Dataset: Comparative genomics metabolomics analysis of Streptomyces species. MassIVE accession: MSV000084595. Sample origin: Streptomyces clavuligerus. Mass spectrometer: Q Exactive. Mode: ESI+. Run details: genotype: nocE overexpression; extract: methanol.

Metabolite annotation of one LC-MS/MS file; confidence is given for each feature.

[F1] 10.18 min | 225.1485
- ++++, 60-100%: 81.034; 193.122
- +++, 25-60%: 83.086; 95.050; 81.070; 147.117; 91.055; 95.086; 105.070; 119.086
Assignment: Ion C13H21O3+, likely [M+H]+ of C13H20O3; structure open. Confidence 0.97.
Structure candidates for C13H20O3 [M+H]+, most likely first: methyl 8-(furan-2-yl)octanoate, COC(=O)CCCCCCCc1ccco1 (0.22) | none of these (0.78)
Peak assignments: m/z 81.034 C5H5O+ | m/z 81.070 C6H9+ | m/z 83.086 C6H11+ | m/z 91.055 C7H7+ | m/z 95.050 C6H7O+ | m/z 95.086 C7H11+ | m/z 105.070 C8H9+ | m/z 119.086 C9H11+ | m/z 147.117 C11H15+ (loss of C2H6O3) | m/z 193.122 C12H17O2+ (loss of CH4O)

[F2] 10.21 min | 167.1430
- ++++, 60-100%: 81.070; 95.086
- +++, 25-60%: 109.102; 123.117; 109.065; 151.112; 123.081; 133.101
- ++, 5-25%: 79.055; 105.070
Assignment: Composition C11H19O+; not identified further. Confidence 1.00.
Peak assignments: m/z 79.055 C6H7+ (loss of C5H12O) | m/z 81.070 C6H9+ (loss of C5H10O) | m/z 95.086 C7H11+ (loss of C4H8O) | m/z 105.070 C8H9+ (loss of C3H10O) | m/z 109.065 C7H9O+ (loss of C4H10) | m/z 109.102 C8H13+ (loss of C3H6O) | m/z 123.081 C8H11O+ (loss of C3H8) | m/z 123.117 C9H15+ (loss of C2H4O) | m/z 133.101 C10H13+ (loss of CH6O) | m/z 151.112 C10H15O+ (loss of CH4)

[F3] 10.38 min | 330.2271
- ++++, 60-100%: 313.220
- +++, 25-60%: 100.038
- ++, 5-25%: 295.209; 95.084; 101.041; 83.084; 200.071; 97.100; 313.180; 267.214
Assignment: Unassigned.

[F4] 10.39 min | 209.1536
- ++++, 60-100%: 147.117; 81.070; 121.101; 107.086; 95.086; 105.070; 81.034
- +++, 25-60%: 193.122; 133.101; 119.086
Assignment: Precursor ion composition C13H21O2+; no structure assigned.
Peak assignments: m/z 81.034 C5H5O+ | m/z 81.070 C6H9+ | m/z 95.086 C7H11+ | m/z 105.070 C8H9+ | m/z 107.086 C8H11+ | m/z 119.086 C9H11+ (loss of C4H10O2) | m/z 121.101 C9H13+ (loss of C4H8O2) | m/z 133.101 C10H13+ (loss of C3H8O2) | m/z 147.117 C11H15+ (loss of C2H6O2) | m/z 193.122 C12H17O2+ (loss of CH4)

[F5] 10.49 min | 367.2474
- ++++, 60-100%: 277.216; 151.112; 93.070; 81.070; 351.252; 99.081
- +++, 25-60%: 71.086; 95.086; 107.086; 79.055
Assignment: Ion C21H35O5+, likely [M+H]+ of C21H34O5; structure open. Confidence 0.76.
Peak assignments: m/z 71.086 C5H11+ | m/z 79.055 C6H7+ | m/z 81.070 C6H9+ | m/z 93.070 C7H9+ | m/z 95.086 C7H11+ | m/z 99.081 C6H11O+ | m/z 107.086 C8H11+ | m/z 151.112 C10H15O+ | m/z 277.216 C18H29O2+ (loss of C3H6O3)

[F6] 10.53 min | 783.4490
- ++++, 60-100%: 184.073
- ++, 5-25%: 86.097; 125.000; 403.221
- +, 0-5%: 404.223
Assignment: Unassigned.

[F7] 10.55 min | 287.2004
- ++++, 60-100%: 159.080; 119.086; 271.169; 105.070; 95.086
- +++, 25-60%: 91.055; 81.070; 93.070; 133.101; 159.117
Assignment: Composition C19H27O2+; not identified further. Confidence 0.99.
Peak assignments: m/z 81.070 C6H9+ | m/z 91.055 C7H7+ | m/z 93.070 C7H9+ | m/z 95.086 C7H11+ | m/z 105.070 C8H9+ | m/z 119.086 C9H11+ | m/z 133.101 C10H13+ | m/z 159.080 C11H11O+ | m/z 159.117 C12H15+ | m/z 271.169 C18H23O2+ (loss of CH4)

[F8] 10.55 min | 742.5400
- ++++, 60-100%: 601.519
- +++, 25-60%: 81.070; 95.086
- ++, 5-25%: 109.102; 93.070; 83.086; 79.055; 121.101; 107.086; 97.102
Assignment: [M+H]+ of PE 36:3, C41H76NO8P (rule-based lipid annotation). Only the total of carbons and double bonds is known.
Peak assignments: m/z 79.055 C6H7+ | m/z 81.070 C6H9+ | m/z 83.086 C6H11+ | m/z 93.070 C7H9+ | m/z 95.086 C7H11+ | m/z 97.102 C7H13+ | m/z 107.086 C8H11+ | m/z 109.102 C8H13+ | m/z 121.101 C9H13+ | m/z 601.519 C39H69O4+

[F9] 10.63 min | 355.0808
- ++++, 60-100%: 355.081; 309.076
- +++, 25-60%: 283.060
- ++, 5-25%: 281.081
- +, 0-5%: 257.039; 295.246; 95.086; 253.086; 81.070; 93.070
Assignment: Ion C19H15O7+, likely [M+H]+ of C19H14O7; structure open. Confidence 0.94.
Peak assignments: m/z 253.086 C16H13O3+ | m/z 281.081 C17H13O4+ (loss of C2H2O3) | m/z 283.060 C16H11O5+ (loss of C3H4O2) | m/z 309.076 C18H13O5+ (loss of CH2O2) | m/z 355.081 C19H15O7+ precursor

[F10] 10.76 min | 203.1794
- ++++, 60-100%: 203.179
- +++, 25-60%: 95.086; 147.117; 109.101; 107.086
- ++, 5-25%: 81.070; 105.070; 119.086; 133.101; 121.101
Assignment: Composition C15H23+; not identified further. Confidence 1.00.
Peak assignments: m/z 81.070 C6H9+ | m/z 95.086 C7H11+ | m/z 105.070 C8H9+ (loss of C7H14) | m/z 107.086 C8H11+ (loss of C7H12) | m/z 109.101 C8H13+ (loss of C7H10) | m/z 119.086 C9H11+ (loss of C6H12) | m/z 121.101 C9H13+ (loss of C6H10) | m/z 133.101 C10H13+ (loss of C5H10) | m/z 147.117 C11H15+ (loss of C4H8) | m/z 203.179 C15H23+ precursor

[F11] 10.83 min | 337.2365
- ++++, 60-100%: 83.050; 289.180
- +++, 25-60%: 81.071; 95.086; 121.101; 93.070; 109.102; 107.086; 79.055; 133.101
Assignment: Ion C20H33O4+, likely [M+H]+ of C20H32O4; structure open. Confidence 0.87.
Peak assignments: m/z 79.055 C6H7+ | m/z 81.071 C6H9+ | m/z 83.050 C5H7O+ | m/z 93.070 C7H9+ | m/z 95.086 C7H11+ | m/z 107.086 C8H11+ | m/z 109.102 C8H13+ | m/z 121.101 C9H13+ | m/z 133.101 C10H13+ | m/z 289.180 C18H25O3+ (loss of C2H8O)

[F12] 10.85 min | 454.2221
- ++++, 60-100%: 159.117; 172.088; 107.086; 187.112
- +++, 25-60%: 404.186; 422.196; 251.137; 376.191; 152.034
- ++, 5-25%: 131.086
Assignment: Composition C26H32NO6+; not identified further. Confidence 0.94.
Peak assignments: m/z 107.086 C8H11+ | m/z 131.086 C10H11+ | m/z 152.034 C7H6NO3+ | m/z 159.117 C12H15+ | m/z 172.088 C12H12O+• | m/z 187.112 C13H15O+ | m/z 376.191 C24H26NO3+ (loss of C2H6O3) | m/z 404.186 C25H26NO4+ (loss of CH6O2) | m/z 422.196 C25H28NO5+ (loss of CH4O)
